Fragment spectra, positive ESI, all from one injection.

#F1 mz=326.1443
# WEAK (0-10%)
57.0343 [C3H5O+]; 73.0654 [C4H9O+]; 81.0340 [C5H5O+]; 109.0288 [C6H5O2+]
# MEDIUM (10-30%)
55.0550 [C4H7+]; 61.0291 [C2H5O2+]; 69.0341 [C4H5O+]; 97.0287 [C5H5O2+]; 99.0443 [C5H7O2+]; 101.0599 [C5H9O2+]; 111.0442 [C6H7O2+]; 117.0547 [C5H9O3+]; 127.0390 [C6H7O3+]; 145.0495 [C6H9O4+]
# STRONG (30-70%)
83.0497 [C5H7O+]; 129.0546 [C6H9O3+]; 147.0651 [C6H11O4+]
# VERY STRONG (70-100%)
85.0289 [C4H5O2+]
-> C12H24NO9+; most likely C12H20O9 as [M+NH4]+. No structure assigned. CE 27.5.
Chance of each structure for C12H20O9 [M+NH4]+: 21% OCC1OC(OC2C(O)C=COC2CO)C(O)C(O)C1O; 79% other

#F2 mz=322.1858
# WEAK (0-10%)
55.0549; 68.0501; 69.0341 [C4H5O+]; 70.0657; 81.0703 [C6H9+]; 83.0496 [C5H7O+]; 83.0859 [C6H11+]; 91.0546 [C7H7+]; 97.0285 [C5H5O2+]; 103.0543; 105.0700; 160.0754 [C10H10NO+]; 174.0757
# MEDIUM (10-30%)
79.0547 [C6H7+]; 85.0288 [C4H5O2+]; 114.0550
# VERY STRONG (70-100%)
107.0857 [C8H11+]; 125.0960 [C8H13O+]
-> Composition C14H28NO7+; not identified further. CE 27.5.

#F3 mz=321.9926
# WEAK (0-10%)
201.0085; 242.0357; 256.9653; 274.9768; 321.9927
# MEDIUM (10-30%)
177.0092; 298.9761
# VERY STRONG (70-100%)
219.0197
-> No confident match or formula. CE 27.5.

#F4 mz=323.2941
# MEDIUM (10-30%)
85.1016 [C6H13+]; 93.0701 [C7H9+]; 105.0702 [C8H9+]; 107.0857 [C8H11+]; 109.1013 [C8H13+]; 111.1171 [C8H15+]; 119.0856 [C9H11+]; 123.1170 [C9H15+]; 133.1010 [C10H13+]; 161.1324 [C12H17+]
# STRONG (30-70%)
55.0550 [C4H7+]; 57.0706 [C4H9+]; 71.0862 [C5H11+]; 81.0704 [C6H9+]; 83.0860 [C6H11+]; 95.0858 [C7H11+]; 97.1014 [C7H13+]
# VERY STRONG (70-100%)
69.0705 [C5H9+]
-> Composition C21H39O2+; not identified further. CE 27.5.

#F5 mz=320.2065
# WEAK (0-10%)
62.0606; 79.0548 [C6H7+]
# MEDIUM (10-30%)
69.0341 [C4H5O+]; 81.0705 [C6H9+]; 92.0900; 133.1011 [C10H13+]; 169.1221 [C10H17O2+]; 187.1328 [C10H19O3+]; 251.1163
# STRONG (30-70%)
67.0549 [C5H7+]; 71.0498 [C4H7O+]; 91.0546 [C7H7+]; 93.0702 [C7H9+]; 119.0855 [C9H11+]; 201.1482 [C11H21O3+]
# VERY STRONG (70-100%)
95.0858 [C7H11+]; 109.1013 [C8H13+]; 137.0959 [C9H13O+]
-> Composition C15H30NO6+; not identified further. CE 27.5.
Chance of each structure for C15H26O6 [M+NH4]+: 21% ascr#3, CC(CCCCC=CC(=O)O)OC1OC(C)C(O)CC1O; 9% oscr#3, CC1OC(OCCCCCCC=CC(=O)O)C(O)CC1O; 4% CC(=CC(C)C(C)OC1OC(C)C(O)CC1O)CC(=O)O; 66% other

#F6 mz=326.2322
# WEAK (0-10%)
95.0494 [C6H7O+]; 95.0858 [C7H11+]; 107.0857 [C8H11+]; 119.0856 [C9H11+]; 125.0962 [C8H13O+]; 223.1322 [C13H19O3+]
# MEDIUM (10-30%)
67.0549 [C5H7+]; 69.0705 [C5H9+]; 79.0548 [C6H7+]; 81.0703 [C6H9+]; 83.0860 [C6H11+]; 91.0546 [C7H7+]; 93.0702 [C7H9+]; 97.1015 [C7H13+]; 105.0701 [C8H9+]; 135.0803 [C9H11O+]
# STRONG (30-70%)
55.0550 [C4H7+]
# VERY STRONG (70-100%)
291.1948 [C18H27O3+]
-> C18H32NO4+; most likely C18H28O4 as [M+NH4]+. No structure assigned. CE 27.5.

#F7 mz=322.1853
# WEAK (0-10%)
55.0550 [C4H7+]; 69.0341 [C4H5O+]; 72.0812; 79.0547 [C6H7+]; 81.0339; 81.0703 [C6H9+]; 83.0496 [C5H7O+]; 87.0443 [C4H7O2+]; 97.0287; 127.0389
# MEDIUM (10-30%)
83.0860 [C6H11+]; 85.0288 [C4H5O2+]; 97.1014 [C7H13+]; 99.0807 [C6H11O+]; 107.0857 [C8H11+]
# STRONG (30-70%)
85.0652 [C5H9O+]; 143.1065 [C8H15O2+]
# VERY STRONG (70-100%)
125.0960 [C8H13O+]
-> C14H28NO7+; most likely C14H24O7 as [M+NH4]+. No structure assigned. CE 27.5.

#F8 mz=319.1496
# WEAK (0-10%)
125.0596 [C7H9O2+]; 126.0549 [C6H8NO2+]; 248.0912 [C13H14NO4+]
# MEDIUM (10-30%)
69.0341 [C4H5O+]; 108.0810 [C7H10N+]; 109.0286 [C6H5O2+]; 127.0389 [C6H7O3+]; 136.0755 [C8H10NO+]; 145.0493 [C6H9O4+]; 152.0704 [C8H10NO2+]; 154.0860 [C8H12NO2+]; 178.0859 [C10H12NO2+]
# STRONG (30-70%)
97.0287 [C5H5O2+]; 140.0704 [C7H10NO2+]; 164.0703 [C9H10NO2+]; 206.0809 [C11H12NO3+]
# VERY STRONG (70-100%)
85.0289 [C4H5O2+]; 182.0809 [C9H12NO3+]
-> C13H23N2O7+; most likely C13H19NO7 as [M+NH4]+. No structure assigned. CE 27.5.
Chance of each structure for C13H19NO7 [M+NH4]+: 28% CCC1=C(C)C(=O)N(C2OC(CO)C(O)C(O)C2O)C1=O; 72% other

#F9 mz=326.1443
# WEAK (0-10%)
57.0343 [C3H5O+]; 61.0293 [C2H5O2+]; 85.0654 [C5H9O+]; 127.1117 [C8H15O+]; 159.0286 [C6H7O5+]
# MEDIUM (10-30%)
67.0550 [C5H7+]; 71.0498 [C4H7O+]; 81.0340 [C5H5O+]; 99.0442 [C5H7O2+]; 109.0286 [C6H5O2+]; 145.0493 [C6H9O4+]; 231.0500 [C9H11O7+]
# STRONG (30-70%)
69.0341 [C4H5O+]; 87.0081 [C3H3O3+]; 97.0287 [C5H5O2+]; 105.0185 [C3H5O4+]; 127.0389 [C6H7O3+]
# VERY STRONG (70-100%)
85.0289 [C4H5O2+]
-> C12H24NO9+; most likely C12H20O9 as [M+NH4]+. No structure assigned. Class: Organooxygen compounds. CE 27.5.
Chance of each structure for C12H20O9 [M+NH4]+: 15% CC(C)OC1OC(COC(=O)CC(=O)O)C(O)C(O)C1O (in silico); 7% CCCOC1OC(COC(=O)CC(=O)O)C(O)C(O)C1O (in silico); 78% other

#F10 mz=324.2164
# WEAK (0-10%)
83.0496 [C5H7O+]; 98.9758; 107.0857 [C8H11+]; 119.0856 [C9H11+]; 131.0854 [C10H11+]
# MEDIUM (10-30%)
69.0704 [C5H9+]; 81.0702 [C6H9+]; 91.0546 [C7H7+]; 93.0703 [C7H9+]; 105.0700 [C8H9+]; 109.0652 [C7H9O+]; 132.1020 [C6H14NO2+]; 133.1011 [C10H13+]; 147.1167 [C11H15+]; 151.1115 [C10H15O+]; 278.2112 [C17H28NO2+]; 324.2149 [C18H30NO4+ precursor]
# VERY STRONG (70-100%)
86.0969 [C5H12N+]
-> Neutral formula C18H29NO4 ([M+H]+); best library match JA-L-Ile, SMILES CCC=CCC1C(=O)CCC1CC(=O)NC(C(=O)O)C(C)CC. Regioisomers cannot be ruled out by MS2. Belongs to Organic acids and derivatives / Carboxylic acids and derivatives. CE 27.5.

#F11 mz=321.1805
# WEAK (0-10%)
81.0704; 93.0704; 103.0543; 131.0489; 156.1018 [C8H14NO2+]; 237.0278
# MEDIUM (10-30%)
128.1069 [C7H14NO+]; 166.0860 [C9H12NO2+]
# VERY STRONG (70-100%)
86.0969 [C5H12N+]; 120.0808 [C8H10N+]
-> C17H25N2O4+; most likely C17H24N2O4 as [M+H]+. No structure assigned. Class: Carboxylic acids and derivatives. CE 27.5.
Chance of each structure for C17H24N2O4 [M+H]+: 20% CC(=O)NC(CC(C)C)C(=O)NC(Cc1ccccc1)C(=O)O; 16% CCC(C)C(NC(C)=O)C(=O)NC(Cc1ccccc1)C(=O)O (in silico); 64% other

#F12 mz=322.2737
# MEDIUM (10-30%)
67.0549 [C5H7+]; 79.0546 [C6H7+]; 85.0653 [C5H9O+]; 109.1016 [C8H13+]; 133.1012 [C10H13+]; 145.1012 [C11H13+]; 147.1171 [C11H15+]; 163.1481 [C12H19+]; 173.1323 [C13H17+]
# STRONG (30-70%)
91.0547 [C7H7+]; 95.0858 [C7H11+]; 107.0857 [C8H11+]; 119.0856 [C9H11+]; 121.1012 [C9H13+]; 161.1321 [C12H17+]
# VERY STRONG (70-100%)
81.0704 [C6H9+]; 93.0702 [C7H9+]; 105.0701 [C8H9+]
-> Composition C20H36NO2+; not identified further. CE 27.5.

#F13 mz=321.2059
# MEDIUM (10-30%)
105.0702 [C8H9+]; 119.0855 [C9H11+]; 131.0853 [C10H11+]
# STRONG (30-70%)
55.0551 [C4H7+]; 67.0549 [C5H7+]; 79.0547 [C6H7+]; 81.0704 [C6H9+]; 91.0546 [C7H7+]; 93.0703 [C7H9+]; 95.0859 [C7H11+]; 107.0495 [C7H7O+]; 109.0651 [C7H9O+]; 111.0444 [C6H7O2+]; 123.0805 [C8H11O+]; 179.1426 [C12H19O+]; 289.1796 [C18H25O3+]
# VERY STRONG (70-100%)
57.0343 [C3H5O+]; 83.0497 [C5H7O+]
-> Composition C19H29O4+; not identified further. CE 27.5.
Chance of each structure for C19H28O4 [M+H]+: 11% CCC(=O)C=CC1=C(CCCCCCCC(=O)OC)C(=O)CC1; 8% CCC1=C(C=CC(=O)CCCCCCCC(=O)OC)CCC1=O; 81% other

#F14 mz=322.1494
# MEDIUM (10-30%)
55.0186 [C3H3O+]; 57.0342 [C3H5O+]; 69.0342 [C4H5O+]; 85.0289 [C4H5O2+]; 91.0546 [C7H7+]; 93.0702 [C7H9+]; 95.0131 [C5H3O2+]; 95.0495 [C6H7O+]; 97.0651 [C6H9O+]; 119.0855 [C9H11+]; 147.0807 [C10H11O+]; 193.0859 [C11H13O3+]; 199.0953
# STRONG (30-70%)
79.0547 [C6H7+]; 109.0651 [C7H9O+]; 165.0907 [C10H13O2+]
# VERY STRONG (70-100%)
81.0704 [C6H9+]; 255.0859 [C12H15O6+]
-> C13H24NO8+; most likely C13H20O8 as [M+NH4]+. No structure assigned. CE 27.5.

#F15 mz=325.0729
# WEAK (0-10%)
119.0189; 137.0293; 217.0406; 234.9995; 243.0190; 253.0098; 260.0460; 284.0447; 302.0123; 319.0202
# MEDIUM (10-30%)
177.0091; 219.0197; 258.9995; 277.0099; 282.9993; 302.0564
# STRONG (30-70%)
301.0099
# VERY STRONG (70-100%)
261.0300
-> Not annotated. CE 27.5.

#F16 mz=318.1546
# WEAK (0-10%)
65.0392 [C5H5+]; 85.0289 [C4H5O2+]; 106.0416; 107.0494 [C7H7O+]; 119.0606; 197.0119; 215.0226
# MEDIUM (10-30%)
93.0702 [C7H9+]; 109.0650 [C7H9O+]
# STRONG (30-70%)
91.0546 [C7H7+]
# VERY STRONG (70-100%)
121.0648 [C8H9O+]
-> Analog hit: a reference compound | CC(C)c1ccc(CO)cc1OC1OC(CO)C(O)C(O)C1O | [M+NH4]+ | delta -28.0313 | -C2H4. That gives C14H20O7 ([M+NH4]+). The formula is firmer than the structure. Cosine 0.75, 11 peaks. CE 27.5.

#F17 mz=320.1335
# WEAK (0-10%)
67.0549; 69.0341; 69.0706 [C5H9+]; 81.0340; 85.0289 [C4H5O2+]; 95.0495 [C6H7O+]; 97.0288; 109.0286; 116.0706 [C5H10NO2+]; 123.0444; 141.0543 [C7H9O3+]; 284.1109; 302.1234; 320.1381 [C13H22NO8+ precursor]
# MEDIUM (10-30%)
140.0704 [C7H10NO2+]; 158.0810 [C7H12NO3+]
# VERY STRONG (70-100%)
70.0658 [C4H8N+]; 112.0758 [C6H10NO+]
-> Composition C13H22NO8+; not identified further. Class: Carboxylic acids and derivatives. CE 27.5.

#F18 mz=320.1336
# WEAK (0-10%)
57.0341; 61.0289 [C2H5O2+]; 97.0286 [C5H5O2+]; 127.0389 [C6H7O3+]; 145.0491; 158.0807 [C7H12NO3+]
# MEDIUM (10-30%)
69.0341 [C4H5O+]; 69.0705 [C5H9+]; 81.0340 [C5H5O+]; 112.0759; 140.0702
# STRONG (30-70%)
70.0657; 85.0288 [C4H5O2+]; 123.0439 [C7H7O2+]; 141.0544 [C7H9O3+]
# VERY STRONG (70-100%)
109.0285 [C6H5O2+]
-> Composition C13H22NO8+; not identified further. CE 27.5.

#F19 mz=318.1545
# WEAK (0-10%)
57.0343 [C3H5O+]; 73.0290 [C3H5O2+]; 79.0547; 81.0340 [C5H5O+]; 91.0546 [C7H7+]; 99.0443 [C5H7O2+]; 109.0287 [C6H5O2+]; 163.0604; 265.1068
# MEDIUM (10-30%)
61.0291 [C2H5O2+]; 69.0342 [C4H5O+]; 97.0287 [C5H5O2+]; 103.0545 [C8H7+]; 105.0337; 121.0648 [C8H9O+]; 127.0389 [C6H7O3+]; 145.0493
# VERY STRONG (70-100%)
85.0289 [C4H5O2+]
-> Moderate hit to Salidroside, OCC1OC(OCCc2ccc(O)cc2)C(O)C(O)C1O; C14H20O7 as [M+NH4]+. The formula is firmer than the structure. The isomer 2-[4-(2-hydroxyethyl)phenoxy]-6-(hydroxymethyl)oxane-3,4,5-triol (OCCc1ccc(OC2OC(CO)C(O)C(O)C2O)cc1) fits about as well. (Organic oxygen compounds > Organooxygen compounds). CE 27.5.

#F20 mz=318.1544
# WEAK (0-10%)
57.0343 [C3H5O+]; 70.0658; 73.0291 [C3H5O2+]; 81.0340 [C5H5O+]; 91.0545 [C7H7+]; 95.0492 [C6H7O+]; 163.0597 [C6H11O5+]; 187.0752 [C12H11O2+]; 205.0854 [C12H13O3+]
# MEDIUM (10-30%)
61.0291 [C2H5O2+]; 69.0341 [C4H5O+]; 97.0287 [C5H5O2+]; 109.0287 [C6H5O2+]; 127.0387 [C6H7O3+]; 145.0492 [C6H9O4+]
# STRONG (30-70%)
93.0702 [C7H9+]
# VERY STRONG (70-100%)
85.0289 [C4H5O2+]; 121.0648 [C8H9O+]
-> Composition C14H24NO7+; not identified further. Class: Organooxygen compounds. CE 27.5.

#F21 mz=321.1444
# WEAK (0-10%)
81.0704 [C6H9+]; 123.1170; 140.0702
# MEDIUM (10-30%)
67.0549 [C5H7+]; 94.0654 [C6H8N+]; 122.0601 [C7H8NO+]
# STRONG (30-70%)
182.0808 [C9H12NO3+]
# VERY STRONG (70-100%)
136.0755 [C8H10NO+]; 164.0703 [C9H10NO2+]
-> Composition C16H21N2O5+; not identified further. CE 27.5.

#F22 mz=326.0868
# WEAK (0-10%)
57.0343 [C3H5O+]; 79.0548 [C6H7+]; 105.0339 [C7H5O+]; 111.1172; 129.1278
# MEDIUM (10-30%)
69.0342 [C4H5O+]; 85.0289 [C4H5O2+]; 123.0440 [C7H7O2+]; 125.0235 [C6H5O3+]
# STRONG (30-70%)
69.0706 [C5H9+]; 95.0132 [C5H3O2+]; 143.0337 [C6H7O4+]; 187.0235 [C7H7O6+]
# VERY STRONG (70-100%)
97.0288 [C5H5O2+]; 113.0236 [C5H5O3+]; 123.0077; 141.0181 [C6H5O4+]; 169.0130 [C7H5O5+]
-> Best ion formula, uncertain: C14H16NO8+. CE 27.5.

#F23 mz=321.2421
# WEAK (0-10%)
83.0496; 105.0701 [C8H9+]
# MEDIUM (10-30%)
55.0550 [C4H7+]; 57.0343; 67.0549 [C5H7+]; 69.0705 [C5H9+]; 79.0548 [C6H7+]; 81.0703 [C6H9+]; 91.0545 [C7H7+]; 93.0703 [C7H9+]; 95.0858 [C7H11+]; 107.0857 [C8H11+]; 135.0803 [C9H11O+]; 265.1795 [C16H25O3+]
# STRONG (30-70%)
109.0650 [C7H9O+]
# VERY STRONG (70-100%)
123.0804 [C8H11O+]; 179.1427 [C12H19O+]; 321.2418 [C20H33O3+ precursor]
-> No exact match. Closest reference: FA 18:3;O ([M+H-H2O]+ 277.2162), shifted by +44.0262 (+C2H4O). Ion formula C20H33O3+. The formula is firmer than the structure. CE 27.5.

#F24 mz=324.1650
# WEAK (0-10%)
57.0706 [C4H9+]; 67.0549 [C5H7+]; 69.0341 [C4H5O+]; 69.0705 [C5H9+]; 79.0547 [C6H7+]; 86.0967; 97.0289 [C5H5O2+]; 97.0650 [C6H9O+]; 99.0807 [C6H11O+]; 109.1013 [C8H13+]; 115.0758 [C6H11O2+]; 163.0391
# MEDIUM (10-30%)
85.0289 [C4H5O2+]; 145.0858
# STRONG (30-70%)
81.0704 [C6H9+]; 109.0651 [C7H9O+]
# VERY STRONG (70-100%)
85.0653 [C5H9O+]; 127.0753 [C7H11O2+]
-> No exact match. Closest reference: 2-methylidene-4-[(2R,3R,4S,5S,6R)-3,4,5-trihydroxy-6-(hydroxymethyl)oxan-2-yl]oxybutanoic acid, C=C(CCOC1OC(CO)C(O)C(O)C1O)C(=O)O ([M+NH4]+ 296.1340), shifted by +28.0313 (+C2H4). Likely C13H22O8, observed as [M+NH4]+. The scaffold is a hypothesis. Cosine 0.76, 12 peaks. CE 27.5.

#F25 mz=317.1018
# WEAK (0-10%)
67.0185; 81.0339 [C5H5O+]; 89.0390 [C7H5+]; 95.0493 [C6H7O+]; 111.0445 [C6H7O2+]; 125.0236; 134.0361; 135.0438 [C8H7O2+]; 137.0596 [C8H9O2+]; 145.0283 [C9H5O2+]; 185.0443 [C8H9O5+]; 193.0493 [C10H9O4+]
# MEDIUM (10-30%)
117.0335 [C8H5O+]; 149.0594 [C9H9O2+]; 163.0386 [C9H7O3+]
# STRONG (30-70%)
177.0543 [C10H9O3+]; 317.1013 [C17H17O6+ precursor]
# VERY STRONG (70-100%)
167.0336 [C8H7O4+]
-> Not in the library, but it fragments like Homobutein (COc1cc(C=CC(=O)c2ccc(O)cc2O)ccc1O) offset by +30.0106 = +CH2O. Formula C17H16O6, [M+H]+. The scaffold is a hypothesis. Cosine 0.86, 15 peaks. CE 27.5.

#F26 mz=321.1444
# WEAK (0-10%)
81.0704 [C6H9+]; 123.1170; 140.0702
# MEDIUM (10-30%)
67.0549 [C5H7+]; 94.0654 [C6H8N+]; 122.0601 [C7H8NO+]
# STRONG (30-70%)
182.0808 [C9H12NO3+]
# VERY STRONG (70-100%)
136.0755 [C8H10NO+]; 164.0703 [C9H10NO2+]
-> Composition C16H21N2O5+; not identified further. CE 27.5.

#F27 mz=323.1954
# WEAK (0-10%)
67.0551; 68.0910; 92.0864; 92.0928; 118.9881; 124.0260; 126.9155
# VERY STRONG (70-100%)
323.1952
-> Not annotated. CE 27.5.

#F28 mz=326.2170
# WEAK (0-10%)
57.0342; 61.0291 [C2H5O2+]; 81.0341 [C5H5O+]; 83.0861 [C6H11+]; 91.0393; 101.0964 [C6H13O+]; 109.0287; 127.0389 [C6H7O3+]; 129.1273 [C8H17O+]; 145.0493 [C6H9O4+]
# MEDIUM (10-30%)
55.0550 [C4H7+]; 69.0342 [C4H5O+]; 97.0286 [C5H5O2+]; 111.1170 [C8H15+]; 147.1378 [C8H19O2+]
# STRONG (30-70%)
85.0288 [C4H5O2+]
# VERY STRONG (70-100%)
69.0705 [C5H9+]
-> C14H32NO7+; most likely C14H28O7 as [M+NH4]+. No structure assigned. Class: Fatty Acyls. CE 27.5.

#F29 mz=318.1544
# WEAK (0-10%)
53.0393 [C4H5+]; 61.0291 [C2H5O2+]; 70.0657; 81.0340 [C5H5O+]; 92.0885; 105.0701 [C8H9+]; 109.0287 [C6H5O2+]; 127.0391 [C6H7O3+]; 139.0753 [C8H11O2+]; 145.0493 [C6H9O4+]; 156.1017 [C8H14NO2+]; 187.0750 [C12H11O2+]
# MEDIUM (10-30%)
69.0341 [C4H5O+]; 91.0546 [C7H7+]; 97.0287 [C5H5O2+]
# STRONG (30-70%)
85.0289 [C4H5O2+]; 93.0702 [C7H9+]
# VERY STRONG (70-100%)
121.0648 [C8H9O+]
-> Composition C14H24NO7+; not identified further. Class: Organooxygen compounds. CE 27.5.

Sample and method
Species named by the depositors: Prunus persica
Acquired on: Q Exactive
Study: Reference metabolome of Prunus persica, several tissues, redundant spectra removed
